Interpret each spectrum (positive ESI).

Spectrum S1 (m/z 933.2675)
[317.0672,999] [C16H13O7+]|[318.0695,205]|[479.1182,159] [C22H23O12+]|[771.2133,157] [C37H39O18+]|[933.2667,107] [C43H49O23+ (precursor)]|[772.2162,64]|[480.1208,36]|[319.0712,30]
Result: Petunidin-3-coumaroyl rutinoside-5-glucoside, C43H49O23, [M]+, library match (level 2). SMILES COc1cc(-c2[o+]c3cc(O)cc(OC4OC(CO)C(O)C(O)C4O)c3cc2OC2OC(COC3OC(C)C(OC(=O)C=Cc4ccc(O)cc4)C(O)C3O)C(O)C(O)C2O)cc(O)c1O A positional isomer or stereoisomer could give the same spectrum. Eluted at 4.9 min.

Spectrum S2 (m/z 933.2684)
[317.0675,999] [C16H13O7+]|[318.0689,388]|[479.1178,323] [C22H23O12+]|[771.2122,309] [C37H39O18+]|[933.2662,232] [C43H49O23+ (precursor)]|[772.2153,107]|[480.1205,63]|[319.0710,48]|[773.2167,27]
Result: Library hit: Petunidin-3-coumaroyl rutinoside-5-glucoside; C43H49O23; [M]+; COc1cc(-c2[o+]c3cc(O)cc(OC4OC(CO)C(O)C(O)C4O)c3cc2OC2OC(COC3OC(C)C(OC(=O)C=Cc4ccc(O)cc4)C(O)C3O)C(O)C(O)C2O)cc(O)c1O. Stereochemistry is not determined. Eluted at 4.9 min.

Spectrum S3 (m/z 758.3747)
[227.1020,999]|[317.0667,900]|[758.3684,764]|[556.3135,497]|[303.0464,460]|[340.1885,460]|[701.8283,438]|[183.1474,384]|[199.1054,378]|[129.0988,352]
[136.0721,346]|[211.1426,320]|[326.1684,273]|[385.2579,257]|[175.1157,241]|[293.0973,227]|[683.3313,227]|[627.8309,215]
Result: No annotation. Eluted at 4.9 min.

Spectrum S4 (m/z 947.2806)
[331.0815,999] [C17H15O7+]|[332.0844,172]|[493.1329,142] [C23H25O12+]|[785.2269,126] [C38H41O18+]|[947.2794,86] [C44H51O23+ (precursor)]|[786.2301,55]|[494.1363,33]|[333.0865,29]
Result: Ion formula C44H51O23+; adduct and structure open. Estimated probability 0.99. Eluted at 5.1 min.

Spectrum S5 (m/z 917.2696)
[301.0706,999] [C16H13O6+]|[302.0727,190]|[755.2164,169] [C37H39O17+]|[463.1220,135] [C22H23O11+]|[917.2689,99] [C43H49O22+ (precursor)]|[756.2167,68]|[913.5020,59]|[464.1241,48]|[914.5004,42]|[331.0803,41] [C17H15O7+]
[303.0495,39] [C15H11O7+]|[757.2215,39]|[317.0644,29] [C16H13O7+]|[303.0737,26]
Result: Level 2: C43H49O22 | [M]+ | COc1cc(-c2[o+]c3cccc(OC4OC(CO)C(O)C(O)C4O)c3cc2OC2OC(COC3OC(C)C(OC(=O)C=Cc4ccc(O)cc4)C(O)C3O)C(O)C(O)C2O)cc(O)c1O No standard was run, so an isomer is possible. Eluted at 5.1 min.

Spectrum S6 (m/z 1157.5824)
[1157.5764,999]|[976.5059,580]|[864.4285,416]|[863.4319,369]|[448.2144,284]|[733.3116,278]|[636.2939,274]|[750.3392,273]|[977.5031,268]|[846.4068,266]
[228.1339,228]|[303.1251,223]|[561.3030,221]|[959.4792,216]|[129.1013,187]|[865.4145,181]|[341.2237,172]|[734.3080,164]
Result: No confident match or formula. Eluted at 5.6 min.

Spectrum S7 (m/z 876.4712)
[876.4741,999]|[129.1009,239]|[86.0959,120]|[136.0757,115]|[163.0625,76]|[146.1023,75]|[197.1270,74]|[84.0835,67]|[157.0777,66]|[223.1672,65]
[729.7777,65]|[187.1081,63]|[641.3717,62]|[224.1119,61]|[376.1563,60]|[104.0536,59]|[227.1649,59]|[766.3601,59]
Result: No confident match or formula. Eluted at 5.6 min.

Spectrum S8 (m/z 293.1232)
[85.0294,999] [C4H5O2+]|[153.0537,994] [C8H9O3+]|[111.0440,948] [C6H7O2+]|[129.0532,687] [C6H9O3+]|[171.0653,476] [C8H11O4+]|[83.0500,350] [C5H7O+]|[95.0505,267] [C6H7O+]|[125.0586,254] [C7H9O2+]|[157.0513,218]|[239.0897,212] [C12H15O5+ (3 H2O lost)]
[127.0379,210] [C6H7O3+]|[101.0610,207] [C5H9O2+]|[139.0404,200]|[97.0273,198] [C5H5O2+]|[109.0284,192] [C6H5O2+]|[99.0438,181] [C5H7O2+]|[113.0597,180] [C6H9O2+]|[195.0620,165]
Result: Ion formula C12H21O8+; adduct and structure open. Estimated probability 1.00. Eluted at 5.8 min.

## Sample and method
Organism or sample type: Solanum tuberosum
Mass spectrometer: maXis Impact
Study design: Metabolites of potato tubers were profiled by C18 LC-MS/MS in positive mode. Six potato types with white, red or purple flesh were compared after six processing methods (raw, baked, fried, chipped, microwaved, steamed), with three replicates each.
Method: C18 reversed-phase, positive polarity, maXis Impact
Material: potato tuber
Flesh color: Purple
Strain: All Blue
Treatment: Baked
Project: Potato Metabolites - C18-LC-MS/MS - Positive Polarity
Tags: Potato metabolites
Accession: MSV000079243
